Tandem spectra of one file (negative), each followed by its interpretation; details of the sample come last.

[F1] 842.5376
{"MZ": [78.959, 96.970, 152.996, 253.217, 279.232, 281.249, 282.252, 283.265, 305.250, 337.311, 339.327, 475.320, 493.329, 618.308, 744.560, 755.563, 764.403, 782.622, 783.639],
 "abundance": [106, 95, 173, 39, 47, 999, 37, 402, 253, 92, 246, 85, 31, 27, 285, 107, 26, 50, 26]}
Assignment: No annotation.

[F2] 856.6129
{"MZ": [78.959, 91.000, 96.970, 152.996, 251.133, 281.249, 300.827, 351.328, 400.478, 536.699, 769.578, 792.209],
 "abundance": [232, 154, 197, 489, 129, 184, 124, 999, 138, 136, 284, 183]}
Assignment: phosphatidylserine; PS 18:1_23:1; C47H88NO10P; [M-H]-.
Peaks:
  78.959 = O3P-
  96.970 = H2O4P-
  152.996 = C3H6O5P-
  281.249 = C18H33O2-
  351.328 = C23H43O2-
  769.578 = C44H82O8P- loss of C3H5NO2

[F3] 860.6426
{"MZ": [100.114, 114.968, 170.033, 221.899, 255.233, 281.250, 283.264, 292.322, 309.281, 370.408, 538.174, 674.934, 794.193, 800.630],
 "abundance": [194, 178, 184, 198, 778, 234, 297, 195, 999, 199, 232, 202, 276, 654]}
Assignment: [M+HCOO]- of PC 38:1, C46H90NO8P.
Peaks:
  255.233 = C16H31O2-
  281.250 = C18H33O2-
  283.264 = C18H35O2-
  309.281 = C20H37O2-
  370.408 = C24H52NO-

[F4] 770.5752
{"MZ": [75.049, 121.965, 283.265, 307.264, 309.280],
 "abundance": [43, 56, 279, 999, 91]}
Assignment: C43H81NO8P-; most likely C43H82NO8P as [M-H]-. No structure assigned.
Peaks:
  121.965 = CHNO4P-
  283.265 = C18H35O2-
  307.264 = C20H35O2-
  309.280 = C20H37O2-

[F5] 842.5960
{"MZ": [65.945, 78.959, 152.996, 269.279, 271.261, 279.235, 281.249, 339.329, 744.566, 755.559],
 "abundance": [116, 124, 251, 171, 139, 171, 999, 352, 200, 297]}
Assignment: Head-group and chain ions give phosphatidylserine: PS 18:2_22:0, C46H86NO10P, [M-H]-.
Peaks:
  78.959 = O3P-
  152.996 = C3H6O5P-
  281.249 = C18H33O2-
  755.559 = C43H80O8P- loss of C3H5NO2

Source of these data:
Organism: Homo sapiens
Mass spectrometer: Thermo Q Exactive Orbitrap
Preparation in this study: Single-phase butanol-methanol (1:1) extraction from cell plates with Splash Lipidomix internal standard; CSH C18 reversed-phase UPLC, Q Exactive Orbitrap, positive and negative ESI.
Material: LNCaP AI cells
Strain: LNCaP AI
Extract: butanol-methanol (1:1)
Method: negative polarity, reversed-phase C18
Sample: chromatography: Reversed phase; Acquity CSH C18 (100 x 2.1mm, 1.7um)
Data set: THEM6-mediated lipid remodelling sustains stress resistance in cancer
